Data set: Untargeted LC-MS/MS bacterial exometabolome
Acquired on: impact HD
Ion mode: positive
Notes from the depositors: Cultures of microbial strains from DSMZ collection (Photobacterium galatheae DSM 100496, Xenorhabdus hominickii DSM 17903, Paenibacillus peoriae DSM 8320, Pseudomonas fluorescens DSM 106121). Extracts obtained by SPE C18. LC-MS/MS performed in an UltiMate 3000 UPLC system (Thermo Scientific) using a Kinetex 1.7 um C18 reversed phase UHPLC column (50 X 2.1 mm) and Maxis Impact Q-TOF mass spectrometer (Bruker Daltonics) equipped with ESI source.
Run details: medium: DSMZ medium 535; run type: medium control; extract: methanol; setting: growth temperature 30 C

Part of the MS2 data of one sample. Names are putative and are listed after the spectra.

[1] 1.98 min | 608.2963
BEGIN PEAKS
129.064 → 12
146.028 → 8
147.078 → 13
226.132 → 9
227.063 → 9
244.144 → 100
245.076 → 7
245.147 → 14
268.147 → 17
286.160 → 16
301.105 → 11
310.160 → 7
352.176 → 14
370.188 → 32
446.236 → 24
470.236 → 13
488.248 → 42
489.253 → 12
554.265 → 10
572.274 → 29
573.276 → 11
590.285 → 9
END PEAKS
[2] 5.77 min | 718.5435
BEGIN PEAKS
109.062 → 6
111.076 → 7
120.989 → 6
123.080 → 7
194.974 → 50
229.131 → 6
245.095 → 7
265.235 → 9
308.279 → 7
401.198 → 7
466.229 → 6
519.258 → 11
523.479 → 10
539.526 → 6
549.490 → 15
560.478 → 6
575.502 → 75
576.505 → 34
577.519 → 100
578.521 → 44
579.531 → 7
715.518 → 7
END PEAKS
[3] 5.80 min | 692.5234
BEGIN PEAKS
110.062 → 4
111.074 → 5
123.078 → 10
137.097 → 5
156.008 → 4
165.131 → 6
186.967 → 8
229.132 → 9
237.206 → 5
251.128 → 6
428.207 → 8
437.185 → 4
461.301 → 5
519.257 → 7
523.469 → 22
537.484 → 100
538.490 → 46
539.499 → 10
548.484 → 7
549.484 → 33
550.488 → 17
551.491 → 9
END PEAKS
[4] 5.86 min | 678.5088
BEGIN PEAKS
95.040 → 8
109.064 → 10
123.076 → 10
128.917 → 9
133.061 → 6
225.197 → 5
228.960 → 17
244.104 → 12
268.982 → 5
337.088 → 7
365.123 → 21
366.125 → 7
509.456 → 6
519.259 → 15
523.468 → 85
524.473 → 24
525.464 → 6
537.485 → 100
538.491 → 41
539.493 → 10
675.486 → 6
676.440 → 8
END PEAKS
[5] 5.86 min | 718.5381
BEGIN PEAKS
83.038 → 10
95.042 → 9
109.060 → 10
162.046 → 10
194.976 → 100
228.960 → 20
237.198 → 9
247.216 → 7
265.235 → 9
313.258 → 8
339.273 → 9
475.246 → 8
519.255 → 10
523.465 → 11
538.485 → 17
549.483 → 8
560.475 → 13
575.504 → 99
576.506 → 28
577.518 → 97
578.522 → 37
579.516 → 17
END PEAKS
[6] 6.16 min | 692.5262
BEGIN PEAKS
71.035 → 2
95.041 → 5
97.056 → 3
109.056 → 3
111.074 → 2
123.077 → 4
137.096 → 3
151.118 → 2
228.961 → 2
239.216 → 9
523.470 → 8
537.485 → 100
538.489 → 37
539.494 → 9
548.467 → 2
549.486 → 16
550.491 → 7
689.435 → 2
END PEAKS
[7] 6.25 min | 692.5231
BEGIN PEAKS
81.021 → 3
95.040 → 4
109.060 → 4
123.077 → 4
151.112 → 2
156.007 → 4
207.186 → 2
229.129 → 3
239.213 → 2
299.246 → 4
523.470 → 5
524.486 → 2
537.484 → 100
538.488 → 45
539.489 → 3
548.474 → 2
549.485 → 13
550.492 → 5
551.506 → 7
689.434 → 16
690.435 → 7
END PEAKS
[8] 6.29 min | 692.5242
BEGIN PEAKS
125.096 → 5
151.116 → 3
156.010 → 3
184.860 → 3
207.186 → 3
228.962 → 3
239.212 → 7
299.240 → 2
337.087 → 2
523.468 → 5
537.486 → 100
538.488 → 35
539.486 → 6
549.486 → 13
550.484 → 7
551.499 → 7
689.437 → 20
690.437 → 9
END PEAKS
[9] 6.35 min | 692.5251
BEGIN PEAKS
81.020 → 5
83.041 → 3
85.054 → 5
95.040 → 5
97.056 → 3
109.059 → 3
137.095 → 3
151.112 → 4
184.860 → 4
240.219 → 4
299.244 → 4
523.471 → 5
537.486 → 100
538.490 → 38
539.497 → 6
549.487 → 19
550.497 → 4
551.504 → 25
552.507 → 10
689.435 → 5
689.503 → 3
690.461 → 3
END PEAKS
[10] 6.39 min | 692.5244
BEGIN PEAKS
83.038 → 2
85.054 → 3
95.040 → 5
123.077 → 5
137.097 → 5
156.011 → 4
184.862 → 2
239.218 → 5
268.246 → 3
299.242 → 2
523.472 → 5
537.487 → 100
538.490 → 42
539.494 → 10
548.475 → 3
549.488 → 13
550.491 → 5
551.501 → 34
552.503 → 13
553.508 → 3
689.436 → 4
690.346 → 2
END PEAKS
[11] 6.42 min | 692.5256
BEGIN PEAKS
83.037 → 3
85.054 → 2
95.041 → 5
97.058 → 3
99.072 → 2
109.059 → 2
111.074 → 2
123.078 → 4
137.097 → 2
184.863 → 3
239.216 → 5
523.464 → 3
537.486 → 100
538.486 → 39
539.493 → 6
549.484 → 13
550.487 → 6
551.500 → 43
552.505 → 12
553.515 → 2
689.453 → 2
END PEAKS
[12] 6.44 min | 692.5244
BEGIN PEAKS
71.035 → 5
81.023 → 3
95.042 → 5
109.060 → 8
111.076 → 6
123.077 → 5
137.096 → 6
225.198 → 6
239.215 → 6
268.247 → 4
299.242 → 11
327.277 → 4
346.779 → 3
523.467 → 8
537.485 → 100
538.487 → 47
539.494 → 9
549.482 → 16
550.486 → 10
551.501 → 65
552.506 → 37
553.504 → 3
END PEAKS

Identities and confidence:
1 (608.2963): Formula only (level 4): C32H36F3N7O2, [M+H]+.
Assigned peaks: 590.285 C32H35F3N7O+ (loss of H2O); 572.274 C32H33F3N7+ (loss of 2 H2O); 370.188 C17H23F3N5O+; 301.105 C18H15F2O2+; 226.132 C14H16N3+; 129.064 C3H8F3N2+
2 (718.5435): PE 34:1, C39H76NO8P, [M+H]+; phosphatidylethanolamine by its class-specific fragments.
Assigned peaks: 577.519 C37H69O4+; 575.502 C37H67O4+; 560.478 C32H67NO4P+; 549.490 C35H65O4+; 123.080 C8H11O+
3 (692.5234): The ion is C37H75NO8P+. Class: Glycerophospholipids.
Assigned peaks: 523.469 C33H63O4+; 461.301 C24H46O6P+; 251.128 C14H19O4+; 137.097 C9H13O+
4 (678.5088): PE 31:0, C36H72NO8P, [M+H]+; phosphatidylethanolamine by its class-specific fragments.
Assigned peaks: 537.485 C34H65O4+; 509.456 C32H61O4+; 109.064 C7H9O+
5 (718.5381): Lipid: PE 34:1 (C39H76NO8P, [M+H]+).
Assigned peaks: 577.518 C37H69O4+; 575.504 C37H67O4+; 560.475 C32H67NO4P+; 538.485 C33H64NO4+
6 (692.5262): The ion is C37H75NO8P+. Class: Glycerophospholipids.
Assigned peaks: 549.486 C35H65O4+; 537.485 C34H65O4+; 523.470 C33H63O4+
7 (692.5231): The ion is C37H75NO8P+. Class: Glycerophospholipids. Estimated probability 0.95.
Assigned peaks: 551.506 C35H67O4+; 550.492 C31H69NO4P+; 549.485 C35H65O4+; 523.470 C33H63O4+
8 (692.5242): The ion is C37H75NO8P+. Class: Glycerophospholipids.
Assigned peaks: 550.484 C34H64NO4+; 549.486 C35H65O4+; 537.486 C34H65O4+; 125.096 C8H13O+
9 (692.5251): The ion is C37H75NO8P+. Class: Glycerophospholipids.
Assigned peaks: 551.504 C35H67O4+; 550.497 C31H69NO4P+; 549.487 C35H65O4+; 537.486 C34H65O4+; 523.471 C33H63O4+
10 (692.5244): Level 3: PE 32:0 | C37H74NO8P | [M+H]+.
Assigned peaks: 551.501 C35H67O4+; 549.488 C35H65O4+; 537.487 C34H65O4+; 523.472 C33H63O4+; 137.097 C9H13O+
11 (692.5256): Level 3: PE 32:0 | C37H74NO8P | [M+H]+.
Assigned peaks: 551.500 C35H67O4+; 538.486 C33H64NO4+; 537.486 C34H65O4+
12 (692.5244): Fragments are those of a phosphatidylethanolamine. Mass fits PE 32:0, C37H74NO8P, as [M+H]+.
Assigned peaks: 551.501 C35H67O4+; 550.486 C34H64NO4+; 537.485 C34H65O4+; 137.096 C9H13O+
